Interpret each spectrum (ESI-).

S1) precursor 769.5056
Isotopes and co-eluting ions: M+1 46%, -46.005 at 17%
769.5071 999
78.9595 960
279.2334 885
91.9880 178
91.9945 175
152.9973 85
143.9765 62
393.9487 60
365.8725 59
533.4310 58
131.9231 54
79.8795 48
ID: PG 18:2_18:2, C42H75O10P, [M-H]-; phosphatidylglycerol (or its isomer BMP) by its class-specific fragments. Double-bond positions are not determined. Retention time: 158 s. CE 53.
Peak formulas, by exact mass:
  78.9595 O3P-
  279.2334 C18H31O2-
  769.5071 C42H74O10P- (precursor)

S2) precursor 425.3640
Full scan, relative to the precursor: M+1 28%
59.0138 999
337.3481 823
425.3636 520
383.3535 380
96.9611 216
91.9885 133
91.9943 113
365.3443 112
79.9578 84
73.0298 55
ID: Composition C26H49O4-; not identified further. Retention time: 55 s. CE 53.
Peak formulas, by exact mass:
  59.0138 C2H3O2-
  73.0298 C3H5O2-
  337.3481 C23H45O- (C3H4O3 lost)
  383.3535 C24H47O3- (C2H2O lost)
  425.3636 C26H49O4- (precursor)

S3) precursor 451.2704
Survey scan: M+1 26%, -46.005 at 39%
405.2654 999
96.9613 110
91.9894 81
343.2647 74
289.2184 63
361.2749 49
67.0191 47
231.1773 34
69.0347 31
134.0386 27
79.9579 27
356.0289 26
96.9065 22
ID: Formula C24H38O5, ion [M+HCOO]-. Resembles 3-Dehydrocholic acid (CC(CCC(=O)O)C1CCC2C3C(O)CC4CC(=O)CCC4(C)C3CC(O)C12C) but not peak for peak; possibly an isomer. Ambiguous: 7-Ketodeoxycholic acid (CC(CCC(=O)O)C1CCC2C3C(=O)CC4CC(O)CCC4(C)C3CC(O)C12C) fits too. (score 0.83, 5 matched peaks). Retention time: 88 s. CE 53.
Peak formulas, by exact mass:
  69.0347 C4H5O-
  289.2184 C19H29O2-
  343.2647 C23H35O2-
  361.2749 C23H37O3- (C2H2O4 lost)
  405.2654 C24H37O5- (CH2O2 lost)

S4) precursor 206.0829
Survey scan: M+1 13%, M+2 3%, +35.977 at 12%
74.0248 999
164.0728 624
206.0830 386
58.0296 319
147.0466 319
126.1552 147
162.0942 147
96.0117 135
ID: Composition C11H12NO3-; not identified further. Likely class: Carboxylic acids and derivatives. Retention time: 85 s. CE 53.
Peak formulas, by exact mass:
  58.0296 C2H4NO-
  74.0248 C2H4NO2-
  164.0728 C9H10NO2- (C2H2O lost)
  206.0830 C11H12NO3- (precursor)

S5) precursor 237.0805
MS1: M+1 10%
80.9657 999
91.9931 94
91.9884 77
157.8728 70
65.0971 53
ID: C9H17O5S-; most likely C9H18O5S as [M-H]-. No structure assigned. Retention time: 151 s. CE 53.
Peak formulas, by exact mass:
  80.9657 HO3S-
Structure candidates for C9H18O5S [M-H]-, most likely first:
  0.12 CCCCCCOC(=O)CCS(=O)(=O)O (in silico)
  0.88 other

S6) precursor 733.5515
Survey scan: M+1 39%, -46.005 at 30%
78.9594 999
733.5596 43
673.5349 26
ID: Composition C39H78N2O8P-; not identified further. Retention time: 529 s. CE 53.
Peak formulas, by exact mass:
  78.9594 O3P-
  733.5596 C39H78N2O8P- (precursor)

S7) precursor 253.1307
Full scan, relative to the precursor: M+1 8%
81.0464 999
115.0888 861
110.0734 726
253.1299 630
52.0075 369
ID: C11H17N4O3-; most likely C11H18N4O3 as [M-H]-. No structure assigned. Retention time: 945 s. CE 53.
Peak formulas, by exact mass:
  52.0075 C2N2-•
  81.0464 C4H5N2-
  110.0734 C5H8N3-
  115.0888 C5H11N2O-
  253.1299 C11H17N4O3- (precursor)
Structure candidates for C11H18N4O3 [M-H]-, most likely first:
  0.48 valylhistidine, CC(C)C(N)C(=O)NC(Cc1cnc[nH]1)C(=O)O
  0.52 other

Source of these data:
Source: Mus musculus
Instrument: Thermo Q Exactive Orbitrap
Study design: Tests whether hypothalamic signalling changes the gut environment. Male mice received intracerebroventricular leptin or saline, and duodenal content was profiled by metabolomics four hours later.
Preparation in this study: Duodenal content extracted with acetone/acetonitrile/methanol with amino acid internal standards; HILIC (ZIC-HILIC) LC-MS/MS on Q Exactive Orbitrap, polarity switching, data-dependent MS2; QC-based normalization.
Time: 4 h after injection
Treatment: vehicle (saline)
Material: duodenum intestinal content
This injection: sample source: Intestinal content
Study: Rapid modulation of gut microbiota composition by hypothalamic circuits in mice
